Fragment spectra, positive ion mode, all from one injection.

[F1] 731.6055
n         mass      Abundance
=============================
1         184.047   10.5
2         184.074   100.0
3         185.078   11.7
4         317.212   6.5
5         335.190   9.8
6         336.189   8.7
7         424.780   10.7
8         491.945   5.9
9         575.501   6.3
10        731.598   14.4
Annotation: Fragments are those of a sphingomyelin. Mass fits SM 36:1;O2, C41H83N2O6P, as [M+H]+. Only the total of carbons and double bonds is known. Elutes at 593 s.
Peak assignments: 184.074: C5H15NO4P+; 317.212: C20H29O3+

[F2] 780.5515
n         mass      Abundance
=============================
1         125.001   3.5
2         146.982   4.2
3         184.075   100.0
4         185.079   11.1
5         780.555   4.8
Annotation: The ion is C42H80NNaO8P+. Class: Glycerophospholipids. Another ion of the same compound would help confirm this. Elutes at 607 s.
Peak assignments: 146.982: C2H5NaO4P+; 780.555: C42H80NNaO8P+ precursor

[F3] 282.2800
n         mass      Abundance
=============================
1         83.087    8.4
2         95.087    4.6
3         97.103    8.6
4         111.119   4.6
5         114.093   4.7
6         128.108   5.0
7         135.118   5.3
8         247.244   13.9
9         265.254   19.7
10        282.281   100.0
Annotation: The ion is C18H36NO+. Class: Fatty Acyls. Elutes at 613 s.
Peak assignments: 83.087: C6H11+; 95.087: C7H11+; 97.103: C7H13+; 111.119: C8H15+; 114.093: C6H12NO+; 128.108: C7H14NO+; 135.118: C10H15+; 247.244: C18H31+ (loss of H2O + NH3); 265.254: C18H33O+ (loss of NH3); 282.281: C18H36NO+ precursor

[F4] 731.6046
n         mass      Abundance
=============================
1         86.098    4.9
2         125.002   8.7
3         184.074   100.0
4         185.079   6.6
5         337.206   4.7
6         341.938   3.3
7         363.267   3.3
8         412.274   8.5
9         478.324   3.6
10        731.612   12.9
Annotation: sphingomyelin; SM 36:1;O2; C41H83N2O6P; [M+H]+. Elutes at 619 s.
Peak assignments: 86.098: C5H12N+; 731.612: C41H84N2O6P+ precursor

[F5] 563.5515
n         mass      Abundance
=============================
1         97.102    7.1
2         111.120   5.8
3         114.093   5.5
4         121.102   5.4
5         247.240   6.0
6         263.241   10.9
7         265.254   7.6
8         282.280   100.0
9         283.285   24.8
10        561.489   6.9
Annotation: The ion is C36H71N2O2+. Elutes at 625 s.
Peak assignments: 97.102: C7H13+; 121.102: C9H13+; 247.240: C13H31N2O2+; 265.254: C18H33O+; 282.280: C18H36NO+

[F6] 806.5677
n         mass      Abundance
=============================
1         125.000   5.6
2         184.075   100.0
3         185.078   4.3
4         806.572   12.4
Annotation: [M+H]+ of PC 38:6, C46H80NO8P. Elutes at 629 s.
Peak assignments: 125.000: C2H6O4P+; 184.075: C5H15NO4P+; 806.572: C46H81NO8P+ precursor

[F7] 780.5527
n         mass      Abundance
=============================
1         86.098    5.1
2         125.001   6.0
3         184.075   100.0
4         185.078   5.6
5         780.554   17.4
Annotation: Ion C44H79NO8P+, likely [M+H]+ of C44H78NO8P; structure open. Class: Glycerophospholipids. Elutes at 630 s.
Peak assignments: 86.098: C5H12N+; 125.001: C2H6O4P+; 184.075: C5H15NO4P+; 780.554: C44H79NO8P+ precursor

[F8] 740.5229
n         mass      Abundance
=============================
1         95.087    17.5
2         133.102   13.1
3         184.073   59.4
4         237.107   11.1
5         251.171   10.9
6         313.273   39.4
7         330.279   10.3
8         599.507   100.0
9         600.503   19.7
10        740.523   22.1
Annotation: The ion is C41H75NO8P+. Class: Glycerophospholipids. Elutes at 635 s.
Peak assignments: 95.087: C7H11+; 133.102: C10H13+; 599.507: C39H67O4+; 600.503: C38H66NO4+; 740.523: C41H75NO8P+ precursor

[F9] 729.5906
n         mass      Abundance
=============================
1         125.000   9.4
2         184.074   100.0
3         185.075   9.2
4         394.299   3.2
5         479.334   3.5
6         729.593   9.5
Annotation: SM 36:2;O2, C41H81N2O6P, [M+H]+; sphingomyelin by its class-specific fragments. Elutes at 655 s.
Peak assignments: 184.074: C5H15NO4P+; 729.593: C41H82N2O6P+ precursor

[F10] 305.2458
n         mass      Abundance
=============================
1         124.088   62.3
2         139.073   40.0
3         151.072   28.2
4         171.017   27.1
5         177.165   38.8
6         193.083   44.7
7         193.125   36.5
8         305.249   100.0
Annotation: The ion is C18H34NaO2+. Another ion of the same compound would help confirm this. Elutes at 658 s.
Peak assignments: 139.073: C6H12NaO2+; 177.165: C13H21+; 305.249: C18H34NaO2+ precursor

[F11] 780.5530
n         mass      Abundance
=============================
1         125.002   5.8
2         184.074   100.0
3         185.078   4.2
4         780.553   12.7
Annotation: Lipid: PC 36:5 (C44H78NO8P, [M+H]+). Elutes at 667 s.
Peak assignments: 125.002: C2H6O4P+; 184.074: C5H15NO4P+; 780.553: C44H79NO8P+ precursor

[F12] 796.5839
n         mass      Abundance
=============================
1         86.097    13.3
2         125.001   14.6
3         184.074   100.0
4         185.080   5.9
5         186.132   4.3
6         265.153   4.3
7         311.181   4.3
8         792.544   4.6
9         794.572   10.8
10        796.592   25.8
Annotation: The ion is C45H83NO8P+. Class: Glycerophospholipids. Elutes at 681 s.
Peak assignments: 86.097: C5H12N+; 125.001: C2H6O4P+; 184.074: C5H15NO4P+; 796.592: C45H83NO8P+ precursor

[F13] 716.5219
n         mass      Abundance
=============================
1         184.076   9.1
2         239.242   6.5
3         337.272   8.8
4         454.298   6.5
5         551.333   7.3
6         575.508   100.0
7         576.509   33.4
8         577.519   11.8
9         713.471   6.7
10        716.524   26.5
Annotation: The ion is C39H75NO8P+. Class: Glycerophospholipids. Elutes at 682 s.
Peak assignments: 184.076: C5H15NO4P+; 454.298: C21H45NO7P+; 575.508: C37H67O4+; 716.524: C39H75NO8P+ precursor

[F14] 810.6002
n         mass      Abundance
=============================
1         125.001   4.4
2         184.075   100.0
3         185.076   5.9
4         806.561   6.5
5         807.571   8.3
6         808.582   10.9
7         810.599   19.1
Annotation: Fragments are those of a phosphatidylcholine. Mass fits PC 38:4, C46H84NO8P, as [M+H]+. Elutes at 684 s.
Peak assignments: 125.001: C2H6O4P+; 184.075: C5H15NO4P+; 810.599: C46H85NO8P+ precursor

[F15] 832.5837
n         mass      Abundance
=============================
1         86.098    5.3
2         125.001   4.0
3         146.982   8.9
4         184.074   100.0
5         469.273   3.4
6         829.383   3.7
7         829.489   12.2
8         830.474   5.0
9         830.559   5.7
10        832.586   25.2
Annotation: Ion C48H83NO8P+, likely [M+H]+ of C48H82NO8P; structure open. Class: Glycerophospholipids. Elutes at 684 s.
Peak assignments: 86.098: C5H12N+; 125.001: C2H6O4P+; 184.074: C5H15NO4P+; 832.586: C48H83NO8P+ precursor

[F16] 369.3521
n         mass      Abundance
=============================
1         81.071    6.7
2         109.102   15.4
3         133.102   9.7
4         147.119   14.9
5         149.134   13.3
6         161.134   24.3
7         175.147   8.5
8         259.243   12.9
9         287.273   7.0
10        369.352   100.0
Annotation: The ion is C27H45+. Class: Steroids and steroid derivatives. Elutes at 685 s.
Peak assignments: 81.071: C6H9+; 109.102: C8H13+; 133.102: C10H13+; 147.119: C11H15+; 149.134: C11H17+; 161.134: C12H17+; 259.243: C19H31+; 369.352: C27H45+ precursor

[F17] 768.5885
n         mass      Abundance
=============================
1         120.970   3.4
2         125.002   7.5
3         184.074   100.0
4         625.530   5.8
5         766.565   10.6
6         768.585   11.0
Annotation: Lipid: PC O-36:4 (C44H82NO7P, [M+H]+). Sum composition; the individual chains are not resolved. Elutes at 691 s.
Peak assignments: 125.002: C2H6O4P+; 184.074: C5H15NO4P+

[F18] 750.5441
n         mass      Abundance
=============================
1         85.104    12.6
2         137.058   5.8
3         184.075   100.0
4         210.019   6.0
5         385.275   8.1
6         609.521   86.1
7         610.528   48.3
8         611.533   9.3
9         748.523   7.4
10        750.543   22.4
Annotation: The ion is C43H77NO7P+. Class: Glycerophospholipids. Elutes at 692 s.
Peak assignments: 184.075: C5H15NO4P+; 210.019: C5H9NO6P+; 750.543: C43H77NO7P+ precursor

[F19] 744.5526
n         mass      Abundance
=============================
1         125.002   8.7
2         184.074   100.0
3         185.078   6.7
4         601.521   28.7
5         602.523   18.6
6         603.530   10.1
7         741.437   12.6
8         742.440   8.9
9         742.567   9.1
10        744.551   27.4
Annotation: The ion is C41H79NO8P+. Class: Glycerophospholipids. Elutes at 700 s.
Peak assignments: 125.002: C2H6O4P+; 184.074: C9H12O4+•; 601.521: C39H69O4+

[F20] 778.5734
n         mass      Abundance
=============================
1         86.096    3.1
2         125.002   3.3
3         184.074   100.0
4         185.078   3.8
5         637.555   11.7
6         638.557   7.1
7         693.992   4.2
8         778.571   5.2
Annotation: The ion is C45H81NO7P+. Elutes at 702 s.
Peak assignments: 184.074: C5H15NO4P+; 778.571: C45H81NO7P+ precursor

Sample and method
Species: Mus musculus
Instrument: maXis 4G
This injection: dose: 10x dilution; setting: germ-free; extract: methanol; material: peripheral blood plasma
Project: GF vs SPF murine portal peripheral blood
